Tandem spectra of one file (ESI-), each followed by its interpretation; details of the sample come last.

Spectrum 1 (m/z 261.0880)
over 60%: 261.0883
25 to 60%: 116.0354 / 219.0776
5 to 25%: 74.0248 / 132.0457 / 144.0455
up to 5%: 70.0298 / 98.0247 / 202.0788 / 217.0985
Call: Ion formula C13H13N2O4-; adduct and structure open. Confidence 1.00.
Fragment ions: 261.0883 precursor; 219.0776 C11H11N2O3- (C2H2O lost); 217.0985 C12H13N2O2- (CO2 lost); 144.0455 C9H6NO- (C4H7NO3 lost); 132.0457 C8H6NO- (C5H7NO3 lost); 116.0354 C4H6NO3- (C9H7NO lost); 98.0247 C4H4NO2- (C9H9NO2 lost); 74.0248 C2H4NO2- (C11H9NO2 lost); 70.0298 C3H4NO- (C10H9NO3 lost)

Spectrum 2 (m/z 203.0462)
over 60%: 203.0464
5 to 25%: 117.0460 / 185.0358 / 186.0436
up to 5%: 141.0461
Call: C10H7N2O3-; most likely C10H8N2O3 as [M-H]-. No structure assigned. Confidence 0.91.
Fragment ions: 203.0464 precursor; 186.0436 C10H6N2O2-•; 141.0461 C9H5N2- (CH2O3 lost); 117.0460 C7H5N2- (C3H2O3 lost)
Ranked candidates for C10H8N2O3 [M-H]-: 0.10 ON1ON(O)c2cccc3cccc1c23; 0.90 not listed

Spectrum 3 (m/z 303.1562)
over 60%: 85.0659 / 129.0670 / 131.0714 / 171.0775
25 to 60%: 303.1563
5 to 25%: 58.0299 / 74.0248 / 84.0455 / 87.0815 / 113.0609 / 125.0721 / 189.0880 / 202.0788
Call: Ion formula C13H23N2O6-; adduct and structure open. Likely class: Carboxylic acids and derivatives. Confidence 0.98.
Fragment ions: 303.1563 precursor; 189.0880 C7H13N2O4- (C6H10O2 lost); 171.0775 C7H11N2O3- (C6H12O3 lost); 131.0714 C6H11O3- (C7H12N2O3 lost); 129.0670 C5H9N2O2- (C8H14O4 lost); 125.0721 C6H9N2O- (C7H14O5 lost); 113.0609 C6H9O2- (C7H14N2O4 lost); 87.0815 C5H11O-; 85.0659 C5H9O-; 84.0455 C4H6NO-; 74.0248 C2H4NO2-; 58.0299 C2H4NO-

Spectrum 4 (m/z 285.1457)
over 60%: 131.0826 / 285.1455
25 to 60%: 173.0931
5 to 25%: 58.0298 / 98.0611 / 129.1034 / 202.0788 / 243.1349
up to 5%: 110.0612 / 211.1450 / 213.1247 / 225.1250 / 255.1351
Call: Ion formula C13H21N2O5-; adduct and structure open. Confidence 0.99.
Fragment ions: 285.1455 precursor; 243.1349 C11H19N2O4- (C2H2O lost); 213.1247 C10H17N2O3- (C3H4O2 lost); 173.0931 C7H13N2O3- (C6H8O2 lost); 131.0826 C5H11N2O2- (C8H10O3 lost); 129.1034 C6H13N2O- (C7H8O4 lost); 110.0612 C6H8NO- (C7H13NO4 lost); 98.0611 C5H8NO- (C8H13NO4 lost); 58.0298 C2H4NO-

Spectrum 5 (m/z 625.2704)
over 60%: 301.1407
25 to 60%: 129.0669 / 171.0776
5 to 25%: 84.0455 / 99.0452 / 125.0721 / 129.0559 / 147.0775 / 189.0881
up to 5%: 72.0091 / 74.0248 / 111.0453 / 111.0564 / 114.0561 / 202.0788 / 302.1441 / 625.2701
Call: Ion formula C26H42N4NaO12-; adduct and structure open. Another ion of the same compound would help confirm this. Confidence 0.95.
Fragment ions: 625.2701 precursor; 301.1407 C13H21N2O6-; 189.0881 C7H13N2O4-; 171.0776 C7H11N2O3-; 147.0775 C5H11N2O3-; 129.0669 C5H9N2O2-; 129.0559 C6H9O3-; 125.0721 C6H9N2O-; 111.0453 C6H7O2-; 99.0452 C5H7O2-; 84.0455 C4H6NO-

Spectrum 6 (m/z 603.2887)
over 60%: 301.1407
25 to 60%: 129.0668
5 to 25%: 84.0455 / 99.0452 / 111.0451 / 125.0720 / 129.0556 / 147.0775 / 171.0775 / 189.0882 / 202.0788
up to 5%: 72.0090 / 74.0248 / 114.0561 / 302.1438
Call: Ion formula C26H43N4O12-; adduct and structure open. Likely class: Carboxylic acids and derivatives. Confidence 0.98.
Fragment ions: 301.1407 C13H21N2O6-; 189.0882 C7H13N2O4-; 171.0775 C7H11N2O3-; 147.0775 C5H11N2O3-; 129.0668 C5H9N2O2-; 129.0556 C6H9O3-; 125.0720 C6H9N2O-; 111.0451 C6H7O2-; 99.0452 C5H7O2-; 84.0455 C4H6NO-

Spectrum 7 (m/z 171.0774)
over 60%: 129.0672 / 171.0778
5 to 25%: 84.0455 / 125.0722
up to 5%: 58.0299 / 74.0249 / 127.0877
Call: Ion formula C7H11N2O3-; adduct and structure open. Possibly formed in the source. Confidence 1.00.
Fragment ions: 171.0778 precursor; 129.0672 C5H9N2O2- (C2H2O lost); 127.0877 C6H11N2O- (CO2 lost); 125.0722 C6H9N2O- (CH2O2 lost); 84.0455 C4H6NO- (C3H5NO2 lost); 58.0299 C2H4NO- (C5H7NO2 lost)

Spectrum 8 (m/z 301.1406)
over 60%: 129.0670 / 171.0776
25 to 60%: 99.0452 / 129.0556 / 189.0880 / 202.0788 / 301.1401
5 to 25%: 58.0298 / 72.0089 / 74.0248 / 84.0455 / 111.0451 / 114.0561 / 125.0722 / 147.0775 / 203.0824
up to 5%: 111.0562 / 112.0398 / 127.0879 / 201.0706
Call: Ion formula C13H21N2O6-; adduct and structure open. Likely class: Carboxylic acids and derivatives. Confidence 1.00. Co-elutes with scan 5, which gives this ion as a fragment: possibly formed in the source.
Fragment ions: 301.1401 precursor; 189.0880 C7H13N2O4- (C6H8O2 lost); 171.0776 C7H11N2O3- (C6H10O3 lost); 147.0775 C5H11N2O3- (C8H10O3 lost); 129.0670 C5H9N2O2- (C8H12O4 lost); 129.0556 C6H9O3- (C7H12N2O3 lost); 125.0722 C6H9N2O- (C7H12O5 lost); 114.0561 C5H8NO2- (C8H13NO4 lost); 111.0562 C5H7N2O- (C8H14O5 lost); 111.0451 C6H7O2- (C7H14N2O4 lost); 99.0452 C5H7O2-; 84.0455 C4H6NO-; 74.0248 C2H4NO2-; 72.0089 C2H2NO2-; 58.0298 C2H4NO-

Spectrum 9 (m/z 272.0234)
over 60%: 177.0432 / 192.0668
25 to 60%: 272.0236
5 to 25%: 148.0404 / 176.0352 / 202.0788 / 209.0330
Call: Ion formula C10H10NO6S-; adduct and structure open. Confidence 0.98.
Fragment ions: 272.0236 precursor; 192.0668 C10H10NO3- (SO3 lost); 177.0432 C9H7NO3-•; 176.0352 C9H6NO3- (CH4O3S lost); 148.0404 C8H6NO2- (C2H4O4S lost)

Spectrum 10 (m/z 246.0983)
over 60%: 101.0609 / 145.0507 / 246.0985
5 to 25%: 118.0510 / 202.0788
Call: C10H16NO6-; most likely C10H17NO6 as [M-H]-. No structure assigned. Likely class: Carboxylic acids and derivatives. Confidence 1.00.
Fragment ions: 246.0985 precursor; 145.0507 C6H9O4- (C4H7NO2 lost); 118.0510 C4H8NO3- (C6H8O3 lost); 101.0609 C5H9O2- (C5H7NO4 lost)
Ranked candidates for C10H17NO6 [M-H]-: 0.16 NC(CCOC(=O)CCCCC(=O)O)C(=O)O (in silico); 0.84 not listed

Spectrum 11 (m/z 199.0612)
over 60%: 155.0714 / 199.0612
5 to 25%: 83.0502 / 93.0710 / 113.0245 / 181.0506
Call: Ion formula C9H11O5-; adduct and structure open. Confidence 1.00.
Fragment ions: 199.0612 precursor; 181.0506 C9H9O4- (H2O lost); 155.0714 C8H11O3- (CO2 lost); 113.0245 C5H5O3- (C4H6O2 lost); 93.0710 C7H9- (C2H2O5 lost); 83.0502 C5H7O- (C4H4O4 lost)

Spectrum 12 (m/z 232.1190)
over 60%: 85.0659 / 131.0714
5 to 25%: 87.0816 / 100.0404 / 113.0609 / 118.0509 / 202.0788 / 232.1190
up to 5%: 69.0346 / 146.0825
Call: Ion formula C10H18NO5-; adduct and structure open. Confidence 1.00.
Fragment ions: 232.1190 precursor; 131.0714 C6H11O3- (C4H7NO2 lost); 118.0509 C4H8NO3- (C6H10O2 lost); 113.0609 C6H9O2- (C4H9NO3 lost); 100.0404 C4H6NO2- (C6H12O3 lost); 87.0816 C5H11O- (C5H7NO4 lost); 85.0659 C5H9O- (C5H9NO4 lost)

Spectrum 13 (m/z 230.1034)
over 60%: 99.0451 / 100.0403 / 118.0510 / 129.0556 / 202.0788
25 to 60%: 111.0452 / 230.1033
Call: Ion formula C10H16NO5-; adduct and structure open. Confidence 1.00.
Fragment ions: 230.1033 precursor; 129.0556 C6H9O3- (C4H7NO2 lost); 118.0510 C4H8NO3- (C6H8O2 lost); 111.0452 C6H7O2- (C4H9NO3 lost); 100.0403 C4H6NO2- (C6H10O3 lost); 99.0451 C5H7O2- (C5H9NO3 lost)

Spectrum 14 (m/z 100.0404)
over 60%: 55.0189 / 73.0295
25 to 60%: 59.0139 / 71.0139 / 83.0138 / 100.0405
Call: Ion formula C4H6NO2-; adduct and structure open. Confidence 1.00.
Fragment ions: 100.0405 precursor; 83.0138 C4H3O2- (NH3 lost); 73.0295 C3H5O2- (HCN lost); 71.0139 C3H3O2- (CH3N lost); 59.0139 C2H3O2- (C2H3N lost); 55.0189 C3H3O- (CH3NO lost)

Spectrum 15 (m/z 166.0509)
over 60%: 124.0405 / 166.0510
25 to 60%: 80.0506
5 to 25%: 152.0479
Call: Ion formula C8H8NO3-; adduct and structure open. Possibly formed in the source. Confidence 0.99.
Fragment ions: 166.0510 precursor; 124.0405 C6H6NO2- (C2H2O lost); 80.0506 C5H6N- (C3H2O3 lost)

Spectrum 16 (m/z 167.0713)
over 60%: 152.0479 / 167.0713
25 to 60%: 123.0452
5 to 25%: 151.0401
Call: C9H11O3-; most likely C9H12O3 as [M-H]-. No structure assigned. Likely class: Phenols. Confidence 0.97.
Fragment ions: 167.0713 precursor; 152.0479 C8H8O3-•; 151.0401 C8H7O3- (CH4 lost); 123.0452 C7H7O2- (C2H4O lost)
Ranked candidates for C9H12O3 [M-H]-: 0.11 4-methoxy-3,5-dimethylbenzene-1,2-diol, COc1c(C)cc(O)c(O)c1C; 0.04 3-methoxy-2,5-dimethylbenzene-1,4-diol, COc1c(C)c(O)cc(C)c1O; 0.03 5-ethyl-4-methoxybenzene-1,3-diol, CCc1cc(O)cc(O)c1OC; 0.82 not listed

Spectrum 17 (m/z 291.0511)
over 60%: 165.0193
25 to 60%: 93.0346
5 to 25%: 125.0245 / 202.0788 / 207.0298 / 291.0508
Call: Ion formula C14H11O7-; adduct and structure open. Confidence 0.96.
Fragment ions: 291.0508 precursor; 207.0298 C10H7O5- (C4H4O2 lost); 165.0193 C8H5O4- (C6H6O3 lost); 125.0245 C6H5O3- (C8H6O4 lost); 93.0346 C6H5O- (C8H6O6 lost)

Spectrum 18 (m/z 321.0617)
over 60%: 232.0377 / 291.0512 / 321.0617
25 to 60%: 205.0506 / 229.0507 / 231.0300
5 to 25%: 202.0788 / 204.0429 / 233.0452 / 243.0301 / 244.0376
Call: C15H13O8-; most likely C15H14O8 as [M-H]-. No structure assigned. Confidence 0.99.
Fragment ions: 321.0617 precursor; 291.0512 C14H11O7- (CH2O lost); 244.0376 C13H8O5-•; 243.0301 C13H7O5- (C2H6O3 lost); 233.0452 C12H9O5- (C3H4O3 lost); 232.0377 C12H8O5-•; 231.0300 C12H7O5- (C3H6O3 lost); 229.0507 C13H9O4- (C2H4O4 lost); 205.0506 C11H9O4- (C4H4O4 lost); 204.0429 C11H8O4-•
Ranked candidates for C15H14O8 [M-H]-: 0.11 COc1c2c(cc3c1C(=O)OC1C3=CC(O)C(O)C1O)OCO2; 0.89 not listed

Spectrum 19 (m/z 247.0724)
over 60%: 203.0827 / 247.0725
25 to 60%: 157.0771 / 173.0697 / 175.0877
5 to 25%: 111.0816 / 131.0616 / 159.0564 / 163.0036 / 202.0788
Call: C12H11N2O4-; most likely C12H12N2O4 as [M-H]-. No structure assigned. Confidence 0.76.
Fragment ions: 247.0725 precursor; 203.0827 C11H11N2O2- (CO2 lost); 175.0877 C10H11N2O- (C2O3 lost); 159.0564 C9H7N2O- (C3H4O3 lost); 157.0771 C10H9N2- (C2H2O4 lost); 131.0616 C8H7N2- (C4H4O4 lost)

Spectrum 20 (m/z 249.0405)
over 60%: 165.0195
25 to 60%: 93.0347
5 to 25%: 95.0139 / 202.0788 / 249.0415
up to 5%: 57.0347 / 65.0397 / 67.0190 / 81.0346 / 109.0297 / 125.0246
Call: C12H9O6-; most likely C12H10O6 as [M-H]-. No structure assigned. Confidence 0.92.
Fragment ions: 249.0415 precursor; 165.0195 C8H5O4- (C4H4O2 lost); 95.0139 C5H3O2- (C7H6O4 lost); 93.0347 C6H5O- (C6H4O5 lost); 81.0346 C5H5O- (C7H4O5 lost); 65.0397 C5H5- (C7H4O6 lost)

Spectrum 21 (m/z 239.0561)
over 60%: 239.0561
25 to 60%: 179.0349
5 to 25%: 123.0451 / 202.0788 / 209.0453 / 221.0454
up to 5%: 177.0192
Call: Ion formula C11H11O6-; adduct and structure open. Confidence 1.00.
Fragment ions: 239.0561 precursor; 221.0454 C11H9O5- (H2O lost); 209.0453 C10H9O5- (CH2O lost); 179.0349 C9H7O4- (C2H4O2 lost); 177.0192 C9H5O4- (C2H6O2 lost); 123.0451 C7H7O2- (C4H4O4 lost)

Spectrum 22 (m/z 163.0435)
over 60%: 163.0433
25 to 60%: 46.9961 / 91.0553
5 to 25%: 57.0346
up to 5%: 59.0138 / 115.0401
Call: C6H11O3S-; most likely C6H12O3S as [M-H]-. No structure assigned. Confidence 0.97.
Fragment ions: 163.0433 precursor; 115.0401 C5H7O3- (CH4S lost); 59.0138 C2H3O2- (C4H8OS lost); 57.0346 C3H5O- (C3H6O2S lost); 46.9961 CH3S- (C5H8O3 lost)
